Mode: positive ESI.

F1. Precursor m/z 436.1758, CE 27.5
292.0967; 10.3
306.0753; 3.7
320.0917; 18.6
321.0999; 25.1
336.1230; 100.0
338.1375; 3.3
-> C25H26NO6+ fits the precursor and fragments; [M+H]+ of C25H25NO6. Structure not assigned.
Annotated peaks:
- m/z 292.0967 C18H14NO3+
- m/z 320.0917 C19H14NO4+
- m/z 321.0999 C19H15NO4+•
- m/z 336.1230 C20H18NO4+

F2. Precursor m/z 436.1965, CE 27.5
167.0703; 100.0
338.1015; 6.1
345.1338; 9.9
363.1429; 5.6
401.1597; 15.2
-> Likely formula C22H26O8 ([M+NH4]+, ion C22H30NO8+).
Annotated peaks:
- m/z 167.0703 C9H11O3+
- m/z 338.1015 C19H16NO5+
- m/z 345.1338 C19H21O6+
- m/z 363.1429 C19H23O7+
- m/z 401.1597 C22H25O7+

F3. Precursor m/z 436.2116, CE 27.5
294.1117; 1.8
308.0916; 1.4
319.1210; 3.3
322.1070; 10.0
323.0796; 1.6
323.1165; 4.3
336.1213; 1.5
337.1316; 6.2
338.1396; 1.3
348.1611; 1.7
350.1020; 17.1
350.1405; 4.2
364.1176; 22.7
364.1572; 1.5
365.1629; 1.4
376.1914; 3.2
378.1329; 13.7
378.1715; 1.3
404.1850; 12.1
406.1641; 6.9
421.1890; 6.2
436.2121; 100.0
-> The ion is C26H30NO5+. Likely class: Isoquinolines and derivatives.
Annotated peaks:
- m/z 294.1117 C18H16NO3+
- m/z 308.0916 C18H14NO4+
- m/z 319.1210 C20H17NO3+•
- m/z 322.1070 C19H16NO4+
- m/z 323.1165 C19H17NO4+•
- m/z 337.1316 C20H19NO4+•
- m/z 338.1396 C20H20NO4+
- m/z 348.1611 C22H22NO3+
- m/z 350.1020 C20H16NO5+
- m/z 364.1176 C21H18NO5+
- m/z 376.1914 C24H26NO3+
- m/z 378.1329 C22H20NO5+
- m/z 378.1715 C23H24NO4+
- m/z 404.1850 C25H26NO4+
- m/z 406.1641 C24H24NO5+
- m/z 421.1890 C25H27NO5+•
- m/z 436.2121 C26H30NO5+ (precursor)

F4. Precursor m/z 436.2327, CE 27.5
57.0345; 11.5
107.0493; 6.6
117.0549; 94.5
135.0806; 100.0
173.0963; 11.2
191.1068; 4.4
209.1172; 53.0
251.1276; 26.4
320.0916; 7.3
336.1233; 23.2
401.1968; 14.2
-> Likely formula C23H30O7 ([M+NH4]+, ion C23H34NO7+). Likely class: Benzene and substituted derivatives.
Candidates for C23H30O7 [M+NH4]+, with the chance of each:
- CC(=O)OCC(O)COc1ccc(C(C)(C)c2ccc(OCC(O)CO)cc2)cc1 (in silico) (0.20)
- CC(=O)OC(CO)COc1ccc(C(C)(C)c2ccc(OCC(O)CO)cc2)cc1 (in silico) (0.04)
- none of these (0.76)
Annotated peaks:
- m/z 57.0345 C3H5O+
- m/z 107.0493 C7H7O+
- m/z 117.0549 C5H9O3+
- m/z 135.0806 C9H11O+
- m/z 173.0963 C12H13O+
- m/z 191.1068 C12H15O2+
- m/z 209.1172 C12H17O3+
- m/z 251.1276 C14H19O4+
- m/z 401.1968 C23H29O6+

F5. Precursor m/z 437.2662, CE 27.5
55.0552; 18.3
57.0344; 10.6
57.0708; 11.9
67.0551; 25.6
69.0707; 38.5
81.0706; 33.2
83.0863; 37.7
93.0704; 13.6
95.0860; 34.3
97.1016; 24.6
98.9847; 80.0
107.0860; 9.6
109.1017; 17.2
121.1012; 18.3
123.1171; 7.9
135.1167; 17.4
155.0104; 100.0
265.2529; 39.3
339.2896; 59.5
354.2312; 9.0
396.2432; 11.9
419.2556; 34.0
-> C21H41O7P, [M+H]+: LPA 18:1 or an isomer (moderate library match). Compound class: lysophosphatidic acid.
Annotated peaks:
- m/z 81.0706 C6H9+
- m/z 83.0863 C6H11+
- m/z 93.0704 C7H9+
- m/z 95.0860 C7H11+
- m/z 97.1016 C7H13+
- m/z 98.9847 H4O4P+
- m/z 107.0860 C8H11+
- m/z 109.1017 C8H13+
- m/z 121.1012 C9H13+
- m/z 123.1171 C9H15+
- m/z 135.1167 C10H15+
- m/z 155.0104 C3H8O5P+
- m/z 265.2529 C18H33O+
- m/z 339.2896 C21H39O3+

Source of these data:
Source given for the study: Coptis chinensis
Acquired on: Q Exactive
Project: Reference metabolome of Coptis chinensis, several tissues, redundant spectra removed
